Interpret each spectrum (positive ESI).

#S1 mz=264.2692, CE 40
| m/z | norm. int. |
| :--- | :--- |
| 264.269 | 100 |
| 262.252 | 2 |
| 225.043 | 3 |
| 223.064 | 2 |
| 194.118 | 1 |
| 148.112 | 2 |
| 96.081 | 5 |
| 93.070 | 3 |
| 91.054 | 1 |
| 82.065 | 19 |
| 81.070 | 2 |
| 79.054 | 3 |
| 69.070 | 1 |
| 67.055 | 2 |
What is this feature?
Composition C18H34N+; not identified further. Estimated probability 0.96. RT 3.0 min.
Peak assignments: 264.269: precursor | 96.081: C6H10N+ | 93.070: C7H9+ | 91.054: C7H7+ | 82.065: C5H8N+ | 81.070: C6H9+ | 79.054: C6H7+ | 69.070: C5H9+ | 67.055: C5H7+

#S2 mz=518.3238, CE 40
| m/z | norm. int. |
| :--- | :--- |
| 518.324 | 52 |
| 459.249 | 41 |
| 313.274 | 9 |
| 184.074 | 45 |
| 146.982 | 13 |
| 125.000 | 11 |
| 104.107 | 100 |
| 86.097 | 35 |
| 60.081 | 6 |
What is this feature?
C24H50NO7P, [M+Na]+: LPC 16:0 or an isomer (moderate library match). Class: lysophosphatidylcholine. RT 3.1 min.
Peak assignments: 518.324: precursor | 459.249: C21H41NaO7P+ | 313.274: C19H37O3+ | 146.982: C2H5NaO4P+ | 104.107: C5H14NO+ | 86.097: C5H12N+ | 60.081: C3H10N+

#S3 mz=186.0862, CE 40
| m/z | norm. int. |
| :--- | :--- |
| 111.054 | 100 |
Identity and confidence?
Unknown. RT 3.1 min.

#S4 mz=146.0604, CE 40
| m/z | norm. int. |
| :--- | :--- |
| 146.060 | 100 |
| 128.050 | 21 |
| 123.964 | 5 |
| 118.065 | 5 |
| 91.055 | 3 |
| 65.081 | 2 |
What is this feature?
Composition C9H8NO+; not identified further. Estimated probability 1.00. RT 3.1 min.
Peak assignments: 146.060: precursor | 128.050: C9H6N+ | 118.065: C8H8N+ | 91.055: C7H7+

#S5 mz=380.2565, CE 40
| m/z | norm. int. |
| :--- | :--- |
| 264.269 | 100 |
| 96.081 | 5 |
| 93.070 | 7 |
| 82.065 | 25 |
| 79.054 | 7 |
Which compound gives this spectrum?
[M+H]+ of SPBP 18:1;O2, C18H38NO5P; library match, given at the level the spectrum supports. Compound class: sphingoid base phosphate. RT 3.1 min.
Peak assignments: 96.081: C6H10N+ | 93.070: C7H9+ | 82.065: C5H8N+ | 79.054: C6H7+

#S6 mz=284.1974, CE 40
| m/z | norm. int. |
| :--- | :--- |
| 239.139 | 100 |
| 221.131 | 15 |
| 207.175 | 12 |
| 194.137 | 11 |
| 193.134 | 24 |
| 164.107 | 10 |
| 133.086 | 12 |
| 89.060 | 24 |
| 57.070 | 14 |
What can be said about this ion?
Ion formula probably C14H26N3O3+. Estimated probability 0.57. RT 3.1 min.
Peak assignments: 239.139: C12H19N2O3+ | 193.134: C11H17N2O+ | 164.107: C10H14NO+ | 57.070: C4H9+

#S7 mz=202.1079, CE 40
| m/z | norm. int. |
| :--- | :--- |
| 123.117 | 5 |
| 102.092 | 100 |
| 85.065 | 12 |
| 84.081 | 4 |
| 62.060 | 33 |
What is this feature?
Composition C9H16NO4+; not identified further. Estimated probability 1.00. RT 3.2 min.
Peak assignments: 102.092: C5H12NO+ | 85.065: C5H9O+ | 84.081: C5H10N+ | 62.060: C2H8NO+

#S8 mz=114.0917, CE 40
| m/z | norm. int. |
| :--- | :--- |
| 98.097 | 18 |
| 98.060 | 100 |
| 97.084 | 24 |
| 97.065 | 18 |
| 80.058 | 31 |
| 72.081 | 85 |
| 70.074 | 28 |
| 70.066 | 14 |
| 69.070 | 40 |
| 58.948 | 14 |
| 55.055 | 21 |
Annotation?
Composition C6H12NO+; not identified further. Estimated probability 1.00. RT 3.2 min.
Peak assignments: 98.060: C5H8NO+ | 97.065: C6H9O+ | 72.081: C4H10N+ | 70.066: C4H8N+ | 69.070: C5H9+ | 55.055: C4H7+

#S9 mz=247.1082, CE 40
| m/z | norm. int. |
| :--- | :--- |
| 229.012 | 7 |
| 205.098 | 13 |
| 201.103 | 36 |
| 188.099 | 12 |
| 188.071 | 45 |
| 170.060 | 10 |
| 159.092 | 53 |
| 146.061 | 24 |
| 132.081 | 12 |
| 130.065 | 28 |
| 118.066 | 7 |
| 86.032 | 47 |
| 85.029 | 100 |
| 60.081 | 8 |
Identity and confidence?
Ion C13H15N2O3+, likely [M+H]+ of C13H14N2O3; structure open. Estimated probability 0.99. RT 3.2 min.
Peak assignments: 205.098: C11H13N2O2+ | 201.103: C12H13N2O+ | 188.071: C11H10NO2+ | 170.060: C11H8NO+ | 159.092: C10H11N2+ | 146.061: C9H8NO+ | 132.081: C9H10N+ | 130.065: C9H8N+ | 118.066: C8H8N+ | 85.029: C4H5O2+ | 60.081: C3H10N+
Chance of each structure for C13H14N2O3 [M+H]+: N-Acetyltryptophan, CC(=O)NC(Cc1c[nH]c2ccccc12)C(=O)O 0.19 | none of these 0.81

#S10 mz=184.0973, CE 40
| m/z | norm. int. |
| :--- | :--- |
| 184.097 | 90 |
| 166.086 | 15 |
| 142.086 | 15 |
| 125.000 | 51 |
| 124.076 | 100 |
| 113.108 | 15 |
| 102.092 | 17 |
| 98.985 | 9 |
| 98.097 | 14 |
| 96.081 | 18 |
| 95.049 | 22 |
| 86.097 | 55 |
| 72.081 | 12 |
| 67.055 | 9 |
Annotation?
Composition C9H14NO3+; not identified further. Estimated probability 0.99. RT 3.2 min.
Peak assignments: 184.097: precursor | 166.086: C9H12NO2+ | 142.086: C7H12NO2+ | 124.076: C7H10NO+ | 102.092: C5H12NO+ | 98.097: C6H12N+ | 96.081: C6H10N+ | 95.049: C6H7O+ | 86.097: C5H12N+ | 72.081: C4H10N+ | 67.055: C5H7+

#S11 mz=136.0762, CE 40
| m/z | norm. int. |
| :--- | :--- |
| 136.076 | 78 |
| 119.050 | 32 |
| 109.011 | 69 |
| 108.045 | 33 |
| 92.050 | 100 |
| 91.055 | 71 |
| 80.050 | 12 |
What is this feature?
Composition C8H10NO+; not identified further. Estimated probability 0.98. RT 3.2 min.
Peak assignments: 136.076: precursor | 119.050: C8H7O+ | 108.045: C6H6NO+ | 92.050: C6H6N+ | 91.055: C7H7+ | 80.050: C5H6N+

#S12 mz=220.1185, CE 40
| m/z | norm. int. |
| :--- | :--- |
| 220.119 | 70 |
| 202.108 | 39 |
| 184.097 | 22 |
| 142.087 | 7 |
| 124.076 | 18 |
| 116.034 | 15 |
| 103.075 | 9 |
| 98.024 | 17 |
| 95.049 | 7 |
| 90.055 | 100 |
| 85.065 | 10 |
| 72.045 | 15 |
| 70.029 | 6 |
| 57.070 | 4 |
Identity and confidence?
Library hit: pantothenic acid; C9H17NO5; [M+H]+; CC(C)(CO)C(O)C(=O)NCCC(=O)O. (Organic oxygen compounds > Organooxygen compounds). RT 3.3 min.
Peak assignments: 220.119: precursor | 202.108: C9H16NO4+ | 184.097: C9H14NO3+ | 142.087: C7H12NO2+ | 124.076: C7H10NO+ | 116.034: C4H6NO3+ from *C(=O)NCCC(=O)O | 103.075: C5H11O2+ from *C(O)C(C)(C)CO | 98.024: C4H4NO2+ | 95.049: C6H7O+ | 90.055: C3H8NO2+ | 85.065: C5H9O+ | 72.045: C3H6NO+ | 70.029: C3H4NO+ | 57.070: C4H9+

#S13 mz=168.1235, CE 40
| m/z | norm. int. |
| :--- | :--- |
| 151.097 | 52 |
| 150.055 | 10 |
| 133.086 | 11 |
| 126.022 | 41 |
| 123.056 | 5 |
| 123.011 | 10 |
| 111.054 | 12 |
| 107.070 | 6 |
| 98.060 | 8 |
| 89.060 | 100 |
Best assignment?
Ion C6H18NO4+, likely [M+NH4]+ of C6H14O4; structure open. Likely class: Organooxygen compounds. Estimated probability 1.00. RT 3.4 min.
Peak assignments: 151.097: C6H15O4+ | 133.086: C6H13O3+ | 107.070: C4H11O3+ | 89.060: C4H9O2+
Chance of each structure for C6H14O4 [M+NH4]+: Triethylene glycol, OCCOCCOCCO 0.57 | none of these 0.43

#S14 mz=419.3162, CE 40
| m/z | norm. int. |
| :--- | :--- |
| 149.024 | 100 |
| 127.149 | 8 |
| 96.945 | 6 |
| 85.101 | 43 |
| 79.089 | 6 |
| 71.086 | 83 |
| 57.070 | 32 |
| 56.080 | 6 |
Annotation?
Composition C26H43O4+; not identified further. Likely class: Benzene and substituted derivatives. Estimated probability 1.00. RT 3.5 min.
Peak assignments: 149.024: C8H5O3+ | 127.149: C9H19+ | 85.101: C6H13+ | 71.086: C5H11+ | 57.070: C4H9+

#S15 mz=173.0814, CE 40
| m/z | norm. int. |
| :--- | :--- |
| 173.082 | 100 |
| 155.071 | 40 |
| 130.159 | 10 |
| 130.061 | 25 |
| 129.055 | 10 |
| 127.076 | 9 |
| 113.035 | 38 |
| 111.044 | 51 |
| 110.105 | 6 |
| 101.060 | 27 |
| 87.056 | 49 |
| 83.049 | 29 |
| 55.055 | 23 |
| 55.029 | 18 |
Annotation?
Composition C8H13O4+; not identified further. May be an in-source fragment. Estimated probability 0.96. RT 3.5 min.
Peak assignments: 173.082: precursor | 155.071: C8H11O3+ | 129.055: C6H9O3+ | 127.076: C7H11O2+ | 111.044: C6H7O2+ | 101.060: C5H9O2+ | 83.049: C5H7O+ | 55.055: C4H7+

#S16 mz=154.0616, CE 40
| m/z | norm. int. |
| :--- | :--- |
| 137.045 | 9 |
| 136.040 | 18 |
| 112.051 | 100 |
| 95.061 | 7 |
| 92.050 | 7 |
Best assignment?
Ion C6H8N3O2+, likely [M+H]+ of C6H7N3O2; structure open. Estimated probability 0.92. RT 3.5 min.
Peak assignments: 112.051: C4H6N3O+ | 95.061: C5H7N2+
Chance of each structure for C6H7N3O2 [M+H]+: N-(2-oxo-1H-pyrimidin-6-yl)acetamide, CC(=O)Nc1ccnc(=O)[nH]1 0.48 | none of these 0.52

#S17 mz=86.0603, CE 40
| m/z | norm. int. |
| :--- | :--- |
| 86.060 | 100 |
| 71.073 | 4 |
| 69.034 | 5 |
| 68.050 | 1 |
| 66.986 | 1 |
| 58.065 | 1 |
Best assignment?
Ion C4H8NO+, likely [M+H]+ of C4H7NO; structure open. Estimated probability 0.96. RT 3.6 min.
Peak assignments: 86.060: precursor | 69.034: C4H5O+ | 68.050: C4H6N+ | 58.065: C3H8N+

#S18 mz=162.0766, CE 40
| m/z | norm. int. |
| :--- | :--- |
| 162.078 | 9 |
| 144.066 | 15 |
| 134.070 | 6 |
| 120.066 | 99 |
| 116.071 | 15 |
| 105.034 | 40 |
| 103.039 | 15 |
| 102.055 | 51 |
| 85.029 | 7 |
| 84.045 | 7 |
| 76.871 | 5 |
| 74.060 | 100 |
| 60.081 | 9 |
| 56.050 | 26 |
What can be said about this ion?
Ion C6H12NO4+, likely [M+H]+ of C6H11NO4; structure open. Likely class: Carboxylic acids and derivatives. Estimated probability 0.97. RT 3.7 min.
Peak assignments: 162.078: precursor | 144.066: C6H10NO3+ | 120.066: C4H10NO3+ | 116.071: C5H10NO2+ | 103.039: C4H7O3+ | 102.055: C4H8NO2+ | 85.029: C4H5O2+ | 84.045: C4H6NO+ | 74.060: C3H8NO+ | 60.081: C3H10N+ | 56.050: C3H6N+
Chance of each structure for C6H11NO4 [M+H]+: N-acetyl-threonine, CC(=O)NC(C(=O)O)C(C)O 0.16 | none of these 0.84

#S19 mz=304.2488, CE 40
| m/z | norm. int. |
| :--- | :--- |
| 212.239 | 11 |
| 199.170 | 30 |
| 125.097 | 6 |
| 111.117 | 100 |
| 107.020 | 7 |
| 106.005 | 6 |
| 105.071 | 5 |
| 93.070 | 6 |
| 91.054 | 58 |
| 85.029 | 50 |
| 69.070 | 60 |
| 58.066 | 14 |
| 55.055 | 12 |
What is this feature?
Composition C16H34NO4+; not identified further. Estimated probability 1.00. RT 3.7 min.
Peak assignments: 212.239: C14H30N+ | 199.170: C12H23O2+ | 125.097: C8H13O+ | 111.117: C8H15+ | 105.071: C8H9+ | 93.070: C7H9+ | 91.054: C7H7+ | 85.029: C4H5O2+ | 69.070: C5H9+ | 55.055: C4H7+

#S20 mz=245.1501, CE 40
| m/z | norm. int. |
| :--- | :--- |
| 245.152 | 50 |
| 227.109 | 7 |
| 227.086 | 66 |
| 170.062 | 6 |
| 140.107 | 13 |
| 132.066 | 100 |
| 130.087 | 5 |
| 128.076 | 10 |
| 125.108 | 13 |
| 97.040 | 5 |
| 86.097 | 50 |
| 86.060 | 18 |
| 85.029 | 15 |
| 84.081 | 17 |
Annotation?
Ion C11H21N2O4+, likely [M+H]+ of C11H20N2O4; structure open. Likely class: Carboxylic acids and derivatives. Estimated probability 0.95. RT 3.7 min.
Peak assignments: 245.152: precursor | 140.107: C8H14NO+ | 132.066: C5H10NO3+ | 130.087: C6H12NO2+ | 125.108: C7H13N2+ | 97.040: C4H5N2O+ | 86.097: C5H12N+ | 86.060: C4H8NO+ | 85.029: C4H5O2+ | 84.081: C5H10N+
Chance of each structure for C11H20N2O4 [M+H]+: CC(C)CC(N)C(=O)N1CC(O)CC1C(=O)O 0.13 | isoleucyl-hydroxyproline, CCC(C)C(N)C(=O)N1CC(O)CC1C(=O)O 0.07 | none of these 0.80

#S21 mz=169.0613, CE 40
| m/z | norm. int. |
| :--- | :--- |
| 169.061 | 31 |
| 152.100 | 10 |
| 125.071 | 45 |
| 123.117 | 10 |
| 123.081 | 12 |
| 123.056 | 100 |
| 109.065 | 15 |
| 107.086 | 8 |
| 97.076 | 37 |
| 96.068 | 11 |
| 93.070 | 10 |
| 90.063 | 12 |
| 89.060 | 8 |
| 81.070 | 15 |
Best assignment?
Ion C7H9N2O3+, likely [M+H]+ of C7H8N2O3; structure open. Estimated probability 0.93. RT 3.8 min.
Peak assignments: 169.061: precursor | 125.071: C6H9N2O+ | 123.056: C6H7N2O+ | 97.076: C5H9N2+ | 81.070: C6H9+

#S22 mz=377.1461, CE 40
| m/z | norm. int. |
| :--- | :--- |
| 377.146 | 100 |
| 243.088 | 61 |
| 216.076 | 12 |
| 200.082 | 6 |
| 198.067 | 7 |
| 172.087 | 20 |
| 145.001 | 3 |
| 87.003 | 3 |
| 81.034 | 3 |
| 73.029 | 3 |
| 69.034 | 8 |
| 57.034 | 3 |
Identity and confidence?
Neutral formula C17H20N4O6 ([M+H]+); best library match Riboflavin, SMILES Cc1cc2nc3c(=O)[nH]c(=O)nc-3n(CC(O)C(O)C(O)CO)c2cc1C. (Organoheterocyclic compounds / Pteridines and derivatives). RT 3.8 min.
Peak assignments: 377.146: precursor | 216.076: C11H10N3O2+ | 200.082: C11H10N3O+ | 198.067: C11H8N3O+ | 172.087: C10H10N3+ | 81.034: C5H5O+ | 73.029: C3H5O2+ | 69.034: C4H5O+ | 57.034: C3H5O+

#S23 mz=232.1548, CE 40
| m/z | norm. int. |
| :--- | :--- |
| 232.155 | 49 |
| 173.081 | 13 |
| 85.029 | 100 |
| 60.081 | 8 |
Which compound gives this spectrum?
[M]+ of CAR 4:0, C11H22NO4; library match, given at the level the spectrum supports. RT 3.8 min.
Peak assignments: 232.155: precursor | 173.081: C8H13O4+ | 85.029: C4H5O2+ | 60.081: C3H10N+

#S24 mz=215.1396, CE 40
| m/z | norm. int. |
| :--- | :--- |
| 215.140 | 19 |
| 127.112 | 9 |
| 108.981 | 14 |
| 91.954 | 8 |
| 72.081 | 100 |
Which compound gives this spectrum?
Composition C10H19N2O3+; not identified further. Estimated probability 0.98. RT 3.9 min.
Peak assignments: 215.140: precursor | 127.112: C8H15O+ | 72.081: C4H10N+

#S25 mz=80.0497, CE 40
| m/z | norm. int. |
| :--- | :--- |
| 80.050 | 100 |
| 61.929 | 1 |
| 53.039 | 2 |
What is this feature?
Composition C5H6N+; not identified further. May be an in-source fragment. Estimated probability 0.97. RT 4.0 min.
Peak assignments: 80.050: precursor | 53.039: C4H5+

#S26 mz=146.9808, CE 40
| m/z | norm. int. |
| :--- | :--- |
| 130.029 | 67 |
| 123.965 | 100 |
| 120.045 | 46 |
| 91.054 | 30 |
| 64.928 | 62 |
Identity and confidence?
No annotation. RT 4.0 min.

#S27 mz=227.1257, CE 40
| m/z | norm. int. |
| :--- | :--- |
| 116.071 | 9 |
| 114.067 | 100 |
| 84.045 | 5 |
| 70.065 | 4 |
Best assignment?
Composition C8H15N6O2+; not identified further. Estimated probability 0.96. RT 4.1 min.
Peak assignments: 114.067: C4H8N3O+ | 84.045: C4H6NO+ | 70.065: C4H8N+

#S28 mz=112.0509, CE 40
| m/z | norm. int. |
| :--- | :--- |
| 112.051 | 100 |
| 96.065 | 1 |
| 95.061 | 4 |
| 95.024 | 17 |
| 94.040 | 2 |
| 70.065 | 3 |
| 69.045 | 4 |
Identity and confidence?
Composition C4H6N3O+; not identified further. Estimated probability 1.00. RT 4.1 min.
Peak assignments: 112.051: precursor | 95.024: C4H3N2O+ | 94.040: C4H4N3+ | 69.045: C3H5N2+

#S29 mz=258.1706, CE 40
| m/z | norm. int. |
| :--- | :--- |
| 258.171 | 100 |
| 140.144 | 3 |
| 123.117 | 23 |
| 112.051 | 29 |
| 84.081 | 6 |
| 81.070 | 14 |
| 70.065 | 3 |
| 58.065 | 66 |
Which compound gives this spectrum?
Ion C13H24NO4+, likely [M+H]+ of C13H23NO4; structure open. Estimated probability 0.96. RT 4.2 min.
Peak assignments: 258.171: precursor | 140.144: C9H18N+ | 123.117: C9H15+ | 84.081: C5H10N+ | 81.070: C6H9+ | 70.065: C4H8N+ | 58.065: C3H8N+
Chance of each structure for C13H23NO4 [M+H]+: 4-oxo-4-(2,2,6,6-tetramethylpiperidin-4-yl)oxybutanoic acid, CC1(C)CC(OC(=O)CCC(=O)O)CC(C)(C)N1 0.39 | COC(=O)CC(=O)OC1CC(C)(C)NC(C)(C)C1 0.07 | none of these 0.54

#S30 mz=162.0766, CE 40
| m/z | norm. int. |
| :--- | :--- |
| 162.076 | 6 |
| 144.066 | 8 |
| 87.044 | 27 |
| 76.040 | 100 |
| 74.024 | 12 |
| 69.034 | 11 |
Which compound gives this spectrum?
Level 3: related to the [M+H]+ ion of 3-hydroxybutyroyl alanine, CC(O)CC(=O)NC(C)C(=O)O, with -CH2 (-14.0157 Da). (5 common, 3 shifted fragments) Formula C6H11NO4, [M+H]+. Most simply one CH2 fewer (demethylated form or lower homolog), position undetermined. RT 4.2 min.
Peak assignments: 162.076: precursor | 144.066: C6H10NO3+ | 87.044: C4H7O2+ | 76.040: C2H6NO2+ | 74.024: C2H4NO2+ | 69.034: C4H5O+

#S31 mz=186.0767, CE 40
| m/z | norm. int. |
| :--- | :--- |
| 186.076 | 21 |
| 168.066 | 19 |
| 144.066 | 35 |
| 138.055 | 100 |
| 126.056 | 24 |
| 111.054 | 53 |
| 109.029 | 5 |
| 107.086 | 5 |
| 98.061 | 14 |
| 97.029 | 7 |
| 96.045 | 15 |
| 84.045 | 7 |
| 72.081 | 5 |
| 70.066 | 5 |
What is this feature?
Composition C8H12NO4+; not identified further. Likely class: Organooxygen compounds. Estimated probability 1.00. RT 4.2 min.
Peak assignments: 186.076: precursor | 168.066: C8H10NO3+ | 144.066: C6H10NO3+ | 138.055: C7H8NO2+ | 126.056: C6H8NO2+ | 109.029: C6H5O2+ | 98.061: C5H8NO+ | 97.029: C5H5O2+ | 96.045: C5H6NO+ | 84.045: C4H6NO+ | 72.081: C4H10N+ | 70.066: C4H8N+
Chance of each structure: N-acetylglucosamine, CC(=O)NC1C(O)OC(CO)C(O)C1O as [M+H-2H2O]+ 0.30 | N-Acetyl-D-Mannosamine, CC(=O)NC(C=O)C(O)C(O)C(O)CO as [M+H-2H2O]+ 0.13 | CC(=O)NC1C2OCC(O2)C(O)C1O as [M+H-H2O]+ 0.09 | 2-Acetamidoglucal, CC(=O)NC1=COC(CO)C(O)C1O as [M+H-H2O]+ 0.08 | CC(=O)NC1=CC(O)C(CO)OC1O as [M+H-H2O]+ 0.06 | none of these 0.34

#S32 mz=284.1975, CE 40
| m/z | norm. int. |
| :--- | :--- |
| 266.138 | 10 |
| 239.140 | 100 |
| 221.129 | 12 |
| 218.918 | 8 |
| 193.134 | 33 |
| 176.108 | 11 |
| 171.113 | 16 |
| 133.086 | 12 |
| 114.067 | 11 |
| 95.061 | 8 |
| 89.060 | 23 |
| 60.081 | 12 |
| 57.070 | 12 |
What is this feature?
Ion formula probably C14H26N3O3+. Estimated probability 0.57. RT 4.2 min.
Peak assignments: 239.140: C12H19N2O3+ | 221.129: C12H17N2O2+ | 193.134: C11H17N2O+ | 176.108: C11H14NO+ | 171.113: C8H15N2O2+ | 114.067: C4H8N3O+ | 95.061: C5H7N2+ | 60.081: C3H10N+ | 57.070: C4H9+

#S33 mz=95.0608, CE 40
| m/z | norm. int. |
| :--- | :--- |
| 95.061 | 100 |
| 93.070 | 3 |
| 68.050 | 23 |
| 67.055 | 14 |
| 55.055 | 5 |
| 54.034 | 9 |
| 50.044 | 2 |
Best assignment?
Composition C5H7N2+; not identified further. Estimated probability 1.00. RT 4.3 min.
Peak assignments: 95.061: precursor | 68.050: C4H6N+ | 55.055: C4H7+ | 54.034: C3H4N+

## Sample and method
Mass spectrometer: Thermo Q Exactive HF-X Orbitrap
Study design: Mice were infected intraperitoneally with Escherichia coli and serum was collected 48 hours later to study changes in microbial metabolites. Infected mice are compared with uninfected controls by non-targeted metabolomics.
Run type: pooled QC
Method: positive ion data-dependent MS/MS
Sample metadata: material: Blood (serum); chromatography: HILIC; SeQuant ZIC- pHILIC (150 x 2.1mm,5um)
Project: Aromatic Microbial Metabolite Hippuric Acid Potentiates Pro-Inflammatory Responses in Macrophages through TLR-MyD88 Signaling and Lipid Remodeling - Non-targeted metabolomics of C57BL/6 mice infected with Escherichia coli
